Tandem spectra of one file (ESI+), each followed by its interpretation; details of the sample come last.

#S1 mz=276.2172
71.0495  16 C4H7O+
93.0700  5 C7H9+
95.0856  8 C7H11+
107.0858  11 C8H11+
109.1014  8 C8H13+
117.9979  5
119.0859  3
121.1015  8 C9H13+
125.0966  10 C8H13O+
135.1174  10 C10H15+
137.0967  10 C9H13O+
177.1640  4 C13H21+ (loss of CH9NO4)
187.1488  4
205.1592  29 C14H21O+ (loss of H9NO3)
213.9237  3
223.1694  100 C14H23O2+ (loss of 2 H2O + NH3)
224.1728  19
241.1799  22 C14H25O3+ (loss of H2O + NH3)
Annotation: Ion C14H30NO4+, likely [M+NH4]+ of C14H26O4; structure open. tR 3.2 min.

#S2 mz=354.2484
57.0340  5 C3H5O+
59.0496  100 C3H7O+
87.0442  34 C4H7O2+
117.0913  32 C6H13O2+
175.1332  7 C9H19O3+
309.2277  4 C15H33O6+ (loss of CH3NO)
Annotation: Ion C16H36NO7+, likely [M+NH4]+ of C16H32O7; structure open. tR 3.4 min.
Structure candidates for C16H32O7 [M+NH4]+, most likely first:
- CC(O)COC(C)COC(C)COC(C)COC(C)COC=O (in silico) (11%)
- CC(COC(C)COC(C)COC(C)COC(C)CO)OC=O (in silico) (5%)
- not listed (84%)

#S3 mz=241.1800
67.0546  18 C5H7+
71.0495  18 C4H7O+
79.0545  10 C6H7+
81.0700  22 C6H9+
85.0650  10 C5H9O+
93.0700  18 C7H9+
95.0856  49 C7H11+
97.0649  30 C6H9O+
105.0701  22 C8H9+
107.0856  19 C8H11+
121.1016  25 C9H13+
131.0860  18 C10H11+
147.1173  44 C11H15+ (loss of C3H10O3)
159.9692  31
177.9802  11
187.1485  19 C14H19+ (loss of 3 H2O)
223.1695  100 C14H23O2+ (loss of H2O)
224.1730  10
Annotation: The ion is C14H25O3+. tR 3.6 min.

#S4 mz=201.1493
67.0547  10 C5H7+
71.0495  23 C4H7O+
73.0651  11 C4H9O+
81.0701  100 C6H9+
83.0856  49 C6H11+
95.0857  91 C7H11+
97.1013  29 C7H13+
105.0701  34 C8H9+ (loss of C3H12O3)
107.0858  38 C8H11+ (loss of C3H10O3)
114.0552  14
119.0860  12 C9H11+ (loss of C2H10O3)
121.1015  13 C9H13+ (loss of C2H8O3)
131.9746  31
137.1329  92 C10H17+ (loss of CH2O2 + H2O)
147.1173  52 C11H15+ (loss of 3 H2O)
159.9693  14
160.0605  10
201.1492  59 C11H21O3+ precursor
Annotation: Ion C11H21O3+, likely [M+H]+ of C11H20O3; structure open. tR 3.6 min.

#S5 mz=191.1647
57.0704  19 C4H9+
58.0656  6
69.0702  10 C5H9+
85.1013  96 C6H13+
86.1046  7
89.0598  100 C4H9O2+
91.0543  3
105.0702  3
105.9632  6
107.0704  37 C4H11O3+ (loss of C6H12)
128.0197  30
131.0860  26
133.0652  12
145.1016  3
146.0302  8
151.0357  3
151.0868  3
173.0968  7
Annotation: Ion C10H23O3+, likely [M+H]+ of C10H22O3; structure open. tR 3.7 min.
Structure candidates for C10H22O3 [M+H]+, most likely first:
- 2-[2-(4-methylpentoxy)ethoxy]ethanol, CC(C)CCCOCCOCCO (7%)
- 2-[2-(Hexyloxy)ethoxy]ethanol, CCCCCCOCCOCCO (6%)
- not listed (87%)

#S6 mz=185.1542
67.0546  52 C5H7+
69.0702  17 C5H9+
71.0495  29 C4H7O+
81.0701  29 C6H9+
83.0857  16 C6H11+
84.9598  77
85.0649  30 C5H9O+
93.0700  37 C7H9+ (loss of C4H12O2)
102.9704  16
107.0857  37 C8H11+ (loss of C3H10O2)
109.1014  100 C8H13+ (loss of C3H8O2)
114.9566  23
121.1014  19 C9H13+ (loss of C2H8O2)
132.9673  18
143.9972  16
149.1328  45 C11H17+ (loss of 2 H2O)
162.0075  16
185.1541  72 C11H21O2+ precursor
Annotation: The ion is C11H21O2+. tR 3.7 min.
Structure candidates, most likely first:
- undecane-2,10-dione, CC(=O)CCCCCCCC(C)=O as [M+H]+ (11%)
- 4,6-dihydroxy-9-methyldecan-2-one, CC(=O)CC(O)CC(O)CCC(C)C as [M+H-H2O]+ (4%)
- not listed (85%)

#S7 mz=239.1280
57.0340  6 C3H5O+
59.0497  94 C3H7O+
67.0546  6 C5H7+
69.0702  2
79.0545  2
81.0701  7 C6H9+
89.0598  3
90.9769  2
95.0494  8 C6H7O+
95.0857  7 C7H11+
105.0338  100 C7H5O+
106.0372  10
107.0858  4
117.0913  7 C6H13O2+
133.1018  2
163.0756  86 C10H11O2+ (loss of C3H8O2)
164.0789  14
221.1540  16
Annotation: Ion C13H19O4+, likely [M+H]+ of C13H18O4; structure open. tR 3.7 min.

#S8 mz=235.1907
57.0704  7 C4H9+
69.0702  6 C5H9+
73.0652  3
85.1014  51 C6H13+
89.0599  100 C4H9O2+
90.0632  5
102.0552  14
107.0705  4 C4H11O3+
132.0661  4
133.0864  16 C6H13O3+
151.0968  15 C6H15O4+ (loss of C6H12)
152.9474  3
159.0654  26
160.0609  5
170.9579  3
172.9780  6
189.0880  4
218.1908  4
Annotation: Ion C12H27O4+, likely [M+H]+ of C12H26O4; structure open. tR 3.7 min.
Structure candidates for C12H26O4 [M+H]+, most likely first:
- 2-[2-(2-hexoxyethoxy)ethoxy]ethanol, CCCCCCOCCOCCOCCO (41%)
- 2-[2-[2-(4-methylpentoxy)ethoxy]ethoxy]ethanol, CC(C)CCCOCCOCCOCCO (7%)
- not listed (52%)

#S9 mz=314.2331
60.0813  10 C3H10N+
85.0286  100 C4H5O2+
135.1173  3 C10H15+
153.1277  2 C10H17O+
255.1592  6 C14H23O4+ (loss of C3H9N)
314.2332  28 C17H32NO4+ precursor
Annotation: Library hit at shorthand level: CAR 10:1 | C17H32NO4 | [M]+. tR 3.8 min.

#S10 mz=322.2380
136.0763  1 C8H10NO+
179.1309  1
262.2172  1 C17H28NO+ (loss of C2H4O2)
272.2012  1 C18H26NO+ (loss of CH6O2)
290.2117  18 C18H28NO2+ (loss of CH4O)
291.2151  3
304.2274  8 C19H30NO2+ (loss of H2O)
305.2308  2
322.2380  100 C19H32NO3+ precursor
Annotation: Ion C19H32NO3+, likely [M+H]+ of C19H31NO3; structure open. tR 3.9 min.

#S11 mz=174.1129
58.0657  5 C3H8N+
69.0702  5 C5H9+
72.0812  19 C4H10N+
86.0060  5
86.0603  9 C4H8NO+ (loss of C4H8O2)
86.0966  27 C5H12N+ (loss of C3H4O3)
87.1001  7
88.0217  63
107.0859  5
118.0652  5
128.1075  18 C7H14NO+ (loss of CH2O2)
130.0325  60
130.0504  100 C5H8NO3+ (loss of C3H8)
131.0863  8
132.1026  7 C6H14NO2+ (loss of C2H2O)
147.1131  9
156.1022  5 C8H14NO2+ (loss of H2O)
174.1129  25 C8H16NO3+ precursor
Annotation: Ion C8H16NO3+, likely [M+H]+ of C8H15NO3; structure open. tR 4.0 min.
Structure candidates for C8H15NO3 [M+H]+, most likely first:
- N-acetyl-l-leucine, CC(=O)NC(CC(C)C)C(=O)O (8%)
- CC(=O)CC(C)NC(C)C(=O)O (4%)
- not listed (88%)

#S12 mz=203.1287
55.0548  13 C4H7+
60.0449  24
69.0703  14 C5H9+
83.0858  100 C6H11+
84.0447  18
84.9599  5
85.0287  12 C4H5O2+
111.0808  60 C7H11O+ (loss of C3H8O3)
112.0841  6
126.0555  17
138.0555  27
139.0761  23 C8H11O2+ (loss of C2H8O2)
143.1071  5 C8H15O2+ (loss of C2H4O2)
144.0661  6
157.0862  26 C8H13O3+ (loss of C2H6O)
186.0770  5
187.0972  5 C9H15O4+ (loss of CH4)
189.1128  56 C9H17O4+ (loss of CH2)
Annotation: Ion C10H19O4+, likely [M+H]+ of C10H18O4; structure open. tR 4.0 min.
Structure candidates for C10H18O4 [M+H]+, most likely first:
- Dimethyl suberate, COC(=O)CCCCCCC(=O)OC (7%)
- Sebacic acid, O=C(O)CCCCCCCCC(=O)O (3%)
- not listed (90%)

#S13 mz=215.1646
67.0546  15 C5H7+
69.0703  26 C5H9+
71.0495  8 C4H7O+
80.9481  49
81.0701  45 C6H9+
83.0857  37 C6H11+
90.9768  16
93.0700  8 C7H9+
95.0857  100 C7H11+
102.0550  8
105.0703  8 C8H9+
109.1014  37 C8H13+
121.1015  32 C9H13+ (loss of C3H10O3)
133.1015  15 C10H13+ (loss of C2H10O3)
151.1484  46 C11H19+ (loss of CH2O2 + H2O)
151.9416  32
161.1327  31 C12H17+ (loss of 3 H2O)
215.1644  53 C12H23O3+ precursor
Annotation: Ion C12H23O3+, likely [M+H]+ of C12H22O3; structure open. tR 4.0 min.
Structure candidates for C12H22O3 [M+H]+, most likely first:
- 11-Oxododecanoic acid, CC(=O)CCCCCCCCCC(=O)O (10%)
- not listed (90%)

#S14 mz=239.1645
57.0704  10 C4H9+
69.0703  28 C5H9+
81.0701  25 C6H9+
83.0858  17
95.0857  36 C7H11+
97.1013  22
105.0701  17 C8H9+
109.1015  20 C8H13+
111.1171  18
119.0860  30 C9H11+
121.1015  17
123.0808  22 C8H11O+
133.1018  10 C10H13+
151.0758  29 C9H11O2+ (loss of C5H12O)
175.1484  29 C13H19+ (loss of CH2O2 + H2O)
193.1596  51 C13H21O+ (loss of CH2O2)
198.2224  26
221.1539  100 C14H21O2+ (loss of H2O)
Annotation: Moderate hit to 3,4-Dimethyl-5-pentyl-2-furanpropanoic acid, CCCCCc1oc(CCC(=O)O)c(C)c1C; C14H22O3 as [M+H]+. The formula is firmer than the structure. tR 4.1 min.

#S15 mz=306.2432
81.0701  1 C6H9+
90.9767  4
132.1071  1
135.0033  1
141.0917  1
169.1081  1
203.2105  1
220.9063  1
274.2167  27 C18H28NO+ (loss of CH4O)
275.2198  7
306.2431  100 C19H32NO2+ precursor
Annotation: The ion is C19H32NO2+. tR 4.2 min.

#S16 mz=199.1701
67.0547  27 C5H7+
71.0496  16 C4H7O+
74.0968  61
81.0701  84 C6H9+
83.0858  27 C6H11+
93.0701  23 C7H9+
95.0856  30 C7H11+
100.0759  19
107.0858  48 C8H11+ (loss of C4H12O2)
121.1015  41 C9H13+ (loss of C3H10O2)
123.1172  37 C9H15+ (loss of C3H8O2)
128.9512  60
135.9460  28
146.9619  39
158.1542  52
158.9617  24
163.1483  33 C12H19+ (loss of 2 H2O)
199.1701  100 C12H23O2+ precursor
Annotation: The ion is C12H23O2+. tR 4.2 min.

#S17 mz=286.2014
62.0847  6
81.0700  8 C6H9+
88.0757  5
93.0700  8 C7H9+
95.0494  7 C6H7O+
95.0856  12 C7H11+
99.0805  9 C6H11O+
109.1014  11 C8H13+
113.0600  100 C6H9O2+
251.2010  11
Annotation: The ion is C15H28NO4+. tR 4.2 min.

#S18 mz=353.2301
65.0103  6
80.0234  7
80.9481  11
90.9768  13
123.0420  9 C5H8NaO2+
125.0213  6 C4H6NaO3+
129.9274  6
132.9875  9
152.0811  8
163.1242  6
265.1773  100 C14H26NaO3+ (loss of C4H8O2)
266.1810  8
282.1601  6
292.3137  7
335.2185  6
353.2304  69 C18H34NaO5+ precursor
Annotation: Ion C18H34NaO5+, likely [M+Na]+ of C18H34O5; structure open. tR 4.2 min.

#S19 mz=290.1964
56.0500  11
58.0657  12
74.0604  18
88.0759  23
111.0444  25 C6H7O2+
122.0816  20
135.1173  11 C10H15+
153.1277  21 C10H17O+
163.1120  31 C11H15O+
181.1227  42 C11H17O2+
191.1073  60 C12H15O2+ (loss of C2H13NO3)
192.1106  11
209.1178  27 C12H17O3+ (loss of C2H11NO2)
227.1281  100 C12H19O4+ (loss of C2H9NO)
228.1313  19
241.1439  48 C13H21O4+ (loss of CH7NO)
242.2481  77
243.2518  12
Annotation: The ion is C14H28NO5+. tR 4.4 min.

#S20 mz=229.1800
57.0704  49 C4H9+
62.0605  25
67.0547  17 C5H7+
69.0703  21 C5H9+
71.0859  18 C5H11+
81.0700  47 C6H9+
83.0857  26 C6H11+
95.0855  90 C7H11+
109.1015  100 C8H13+
111.0808  16 C7H11O+
118.9494  54
123.1173  17 C9H15+
135.1172  24 C10H15+ (loss of C3H10O3)
136.9603  14
165.9628  64
175.1488  15 C13H19+ (loss of 3 H2O)
212.2377  19
229.1802  68 C13H25O3+ precursor
Annotation: Ion C13H25O3+, likely [M+H]+ of C13H24O3; structure open. tR 4.5 min.

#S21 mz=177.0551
56.0500  6
58.0656  6
88.0216  8
91.0543  3
102.0552  20
119.0495  16 C8H7O+ (loss of C2H2O2)
121.0286  2
121.1016  2
136.0762  3
149.0237  100 C8H5O3+ (loss of C2H4)
150.0270  12
Annotation: The ion is C10H9O3+. May be an in-source fragment. tR 4.5 min.

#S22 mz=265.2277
57.0703  3 C4H9+
67.0546  1 C5H7+
69.0450  12 C3H5N2+
69.0701  2 C5H9+
71.0857  2 C5H11+
81.0700  3 C6H9+
83.0857  2 C6H11+
85.1013  2 C6H13+
95.0857  4 C7H11+
109.1014  2 C8H13+
135.1171  1 C10H15+
149.0964  2 C10H13O+
197.1904  2 C13H25O+ (loss of C3H4N2)
207.2110  1 C15H27+ (loss of CH2N2O)
209.1178  1
220.9060  1
249.1855  1
265.2276  100 C16H29N2O+ precursor
Annotation: Ion C16H29N2O+, likely [M+H]+ of C16H28N2O; structure open. tR 4.6 min.
Structure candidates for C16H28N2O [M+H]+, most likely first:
- CCCCCCCCCCC(=O)CCn1ccnc1 (in silico) (9%)
- 1-imidazol-1-yltridecan-1-one, CCCCCCCCCCCCC(=O)n1ccnc1 (9%)
- not listed (82%)

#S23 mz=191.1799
55.0548  5 C4H7+
57.0704  5 C4H9+
69.0702  8 C5H9+
83.0857  18 C6H11+
93.0700  13 C7H9+ (loss of C7H14)
95.0855  9 C7H11+ (loss of C7H12)
105.0700  9 C8H9+ (loss of C6H14)
107.0857  26 C8H11+ (loss of C6H12)
109.1015  6 C8H13+ (loss of C6H10)
119.0860  11 C9H11+ (loss of C5H12)
121.1015  26 C9H13+ (loss of C5H10)
128.0196  34
133.0652  12
135.0809  9
135.1173  100 C10H15+ (loss of C4H8)
136.1207  10
149.1328  11 C11H17+ (loss of C3H6)
191.1800  32 C14H23+ precursor
Annotation: The ion is C14H23+. tR 4.6 min.

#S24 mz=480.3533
57.0704  28 C4H9+
69.0338  53 C4H5O+
69.0702  32 C5H9+
71.0858  26 C5H11+
81.0337  25 C5H5O+
81.0700  51 C6H9+
83.0857  49 C6H11+
95.0856  49 C7H11+
97.1012  63 C7H13+
109.1014  37 C8H13+
111.0443  32 C6H7O2+
129.0549  100 C6H9O3+
133.1017  15 C10H13+
245.2263  41 C18H29+
263.2375  51 C18H31O+
281.2477  24
299.2579  55 C18H35O3+
427.3051  35 C24H43O6+ (loss of 2 H2O + NH3)
Annotation: Ion C24H50NO8+, likely [M+NH4]+ of C24H46O8; structure open. tR 4.6 min.

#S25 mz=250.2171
57.0704  7 C4H9+
67.0545  6 C5H7+
69.0701  7 C5H9+
80.9480  10
83.0857  8 C6H11+
93.0701  7 C7H9+
98.9843  56
107.0857  17 C8H11+
121.1014  17 C9H13+
135.1172  51 C10H15+
138.0918  24 C8H12NO+
152.1437  8 C10H18N+ (loss of C6H10O)
163.0281  6
191.1796  23 C14H23+ (loss of C2H5NO)
208.2065  100 C14H26N+ (loss of C2H2O)
209.1902  17 C14H25O+ (loss of C2H3N)
209.2096  18
250.2166  77 C16H28NO+ precursor
Annotation: The ion is C16H28NO+. tR 4.6 min.

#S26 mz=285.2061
57.0704  30 C4H9+
69.0702  35 C5H9+
81.0700  51 C6H9+
83.0856  29 C6H11+
93.0701  45 C7H9+
95.0856  50 C7H11+
107.0857  38 C8H11+
109.1013  36 C8H13+
119.0859  26 C9H11+
121.1015  57 C9H13+
133.1016  34 C10H13+
135.1172  28 C10H15+
147.1172  48 C11H15+
203.1795  27 C15H23+ (loss of CH6O4)
221.1898  27
249.1850  84 C16H25O2+ (loss of 2 H2O)
251.2009  31
285.2064  100 C16H29O4+ precursor
Annotation: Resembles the [M+H-H2O]+ spectrum of FA 18:2;O3 (m/z 311.2217); the precursor differs by -C2H2. Ion formula C16H29O4+. The link is tentative. tR 4.9 min.

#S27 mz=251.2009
57.0703  32 C4H9+
64.0162  31
67.0546  30 C5H7+
71.0858  33 C5H11+
73.0651  16 C4H9O+
81.0701  55 C6H9+
85.1013  29 C6H13+
89.0598  41
95.0856  68 C7H11+
107.0704  51
109.1013  33 C8H13+
121.1015  31 C9H13+
135.1173  28 C10H15+
137.0965  81 C9H13O+
149.0964  15 C10H13O+
175.1486  16 C13H19+ (loss of C3H8O2)
233.1901  62 C16H25O+ (loss of H2O)
251.2008  100 C16H27O2+ precursor
Annotation: The ion is C16H27O2+. tR 5.0 min.

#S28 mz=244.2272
55.0547  3
57.0704  2
67.0546  3
69.0702  7 C5H9+
81.0701  10 C6H9+
83.0857  6 C6H11+
93.0699  2
95.0856  19 C7H11+
97.1013  4
107.0856  5 C8H11+
109.1014  16 C8H13+
121.1016  5 C9H13+
135.1172  7
149.1327  3
191.1801  6 C14H23+ (loss of 2 H2O + NH3)
227.1429  3
227.2006  100 C14H27O2+ (loss of NH3)
228.2040  18
Annotation: Ion C14H30NO2+, likely [M+NH4]+ of C14H26O2; structure open. tR 5.0 min.

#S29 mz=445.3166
57.0704  19 C4H9+
69.0339  100 C4H5O+
69.0702  25 C5H9+
71.0858  17 C5H11+
81.0701  33 C6H9+
83.0493  25 C5H7O+
83.0857  28 C6H11+
95.0856  28 C7H11+
97.1013  31 C7H13+
109.1015  16 C8H13+
111.0443  25 C6H7O2+
119.0859  21 C9H11+
121.1015  16 C9H13+
123.1172  19 C9H15+
129.0551  57 C6H9O3+
133.0652  47 C9H9O+
135.1173  16 C10H15+
263.2372  27 C18H31O+
Annotation: The ion is C24H45O7+. tR 5.1 min.

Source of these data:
Source: Mus musculus
Acquired on: Q Exactive
Sample: time: 10 weeks; material: blood plasma
Data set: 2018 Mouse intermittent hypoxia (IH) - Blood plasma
Keywords: intermittent hypoxia, Blood plasma
